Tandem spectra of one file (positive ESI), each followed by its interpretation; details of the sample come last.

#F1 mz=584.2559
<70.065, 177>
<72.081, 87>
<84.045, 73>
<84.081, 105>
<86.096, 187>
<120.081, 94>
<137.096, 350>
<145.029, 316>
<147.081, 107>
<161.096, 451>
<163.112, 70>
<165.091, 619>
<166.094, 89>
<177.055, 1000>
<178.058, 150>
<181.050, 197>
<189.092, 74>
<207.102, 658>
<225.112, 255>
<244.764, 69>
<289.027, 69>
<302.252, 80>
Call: Ion C24H42NO15+, likely [M+NH4]+ of C24H38O15; structure open. RT = 2.6 min.
Structure candidates for C24H38O15 [M+NH4]+, most likely first: CC(=CC=CCC(C)C(O)CC(=O)O)C(=O)OCC1OC(OC2(CO)OC(CO)C(O)C2O)C(O)C(O)C1O (0.14) | not listed (0.86)
Fragment ions: m/z 137.096 C9H13O+ | m/z 145.029 C9H5O2+ | m/z 147.081 C10H11O+ | m/z 161.096 C11H13O+ | m/z 163.112 C11H15O+ | m/z 165.091 C10H13O2+ | m/z 177.055 C10H9O3+ | m/z 181.050 C9H9O4+ | m/z 189.092 C12H13O2+ | m/z 207.102 C12H15O3+ | m/z 225.112 C12H17O4+

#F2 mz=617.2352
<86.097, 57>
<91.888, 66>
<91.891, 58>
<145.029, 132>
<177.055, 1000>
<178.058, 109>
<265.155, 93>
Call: Ion C30H37N2O12+, likely [M+H]+ of C30H36N2O12; structure open. RT = 3.0 min.
Structure candidates for C30H36N2O12 [M+H]+, most likely first: COc1cc(C=CC(=O)NCCCCNC(=O)C=Cc2ccc(OC3OC(C(=O)O)C(O)C(O)C3O)c(OC)c2)ccc1O (in silico) (0.20) | not listed (0.80)
Fragment ions: m/z 86.097 C5H12N+ | m/z 145.029 C9H5O2+ | m/z 177.055 C10H9O3+ | m/z 265.155 C14H21N2O3+

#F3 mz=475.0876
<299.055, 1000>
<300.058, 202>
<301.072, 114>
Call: Composition C22H19O12+; not identified further. RT = 3.1 min.
Fragment ions: m/z 299.055 C16H11O6+ | m/z 301.072 C16H13O6+

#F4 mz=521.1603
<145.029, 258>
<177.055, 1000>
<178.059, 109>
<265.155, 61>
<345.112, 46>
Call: Ion C24H29N2O9S+, likely [M+H]+ of C24H28N2O9S; structure open. Class: Cinnamic acids and derivatives. RT = 3.1 min.
Structure candidates for C24H28N2O9S [M+H]+, most likely first: COc1cc(C=CC(=O)NCCCCNC(=O)C=Cc2ccc(OS(=O)(=O)O)c(OC)c2)ccc1O (in silico) (0.14) | not listed (0.86)
Fragment ions: m/z 145.029 C9H5O2+ | m/z 177.055 C10H9O3+ | m/z 265.155 C14H21N2O3+

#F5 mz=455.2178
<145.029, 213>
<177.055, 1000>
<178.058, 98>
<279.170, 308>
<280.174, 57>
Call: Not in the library, but it fragments like Diferuloyl putrescine (COc1cc(C=CC(=O)NCCCCNC(=O)C=Cc2ccc(O)c(OC)c2)ccc1O) offset by +14.0157 = +CH2. That gives C25H30N2O6 ([M+H]+). Reads as one more CH2 (methylated form or homolog). Treat the relationship as a lead only. RT = 3.5 min.
Fragment ions: m/z 145.029 C9H5O2+ | m/z 177.055 C10H9O3+ | m/z 279.170 C15H23N2O3+

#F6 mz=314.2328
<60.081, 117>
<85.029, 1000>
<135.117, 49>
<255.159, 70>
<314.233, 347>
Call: Lipid CAR 10:1 (C17H32NO4, [M]+), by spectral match. Belongs to acylcarnitine. RT = 3.8 min.
Fragment ions: m/z 60.081 C3H10N+ | m/z 85.029 C4H5O2+ | m/z 135.117 C10H15+ | m/z 255.159 C14H23O4+ (loss of C3H9N) | m/z 314.233 C17H32NO4+ (precursor)

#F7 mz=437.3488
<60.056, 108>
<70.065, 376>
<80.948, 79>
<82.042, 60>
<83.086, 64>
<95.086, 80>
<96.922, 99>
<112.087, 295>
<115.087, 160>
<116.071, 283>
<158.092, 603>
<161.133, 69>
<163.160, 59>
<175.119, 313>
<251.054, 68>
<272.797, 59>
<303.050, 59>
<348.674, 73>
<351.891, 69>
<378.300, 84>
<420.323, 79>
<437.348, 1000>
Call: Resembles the [M+H]+ spectrum of FA 17:1 amide of arginine (m/z 425.3486); the precursor differs by +C. Ion C24H45N4O3+, neutral C24H44N4O3. The formula is firmer than the structure. RT = 4.8 min.
Fragment ions: m/z 70.065 C4H8N+ | m/z 83.086 C6H11+ | m/z 95.086 C7H11+ | m/z 112.087 C5H10N3+ | m/z 115.087 C5H11N2O+ | m/z 116.071 C5H10NO2+ | m/z 158.092 C6H12N3O2+ | m/z 161.133 C12H17+ | m/z 175.119 C6H15N4O2+ | m/z 420.323 C24H42N3O3+ (loss of NH3) | m/z 437.348 C24H45N4O3+ (precursor)

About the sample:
Organism or sample type: Mus musculus
Mass spectrometer: Q Exactive
Study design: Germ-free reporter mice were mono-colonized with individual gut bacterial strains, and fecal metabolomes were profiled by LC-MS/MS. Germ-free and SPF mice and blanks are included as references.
Treatment: mono-colonized with Lactobacillus gasseri
Material: feces
Study: Mono-Colonized GF Reporter Mice
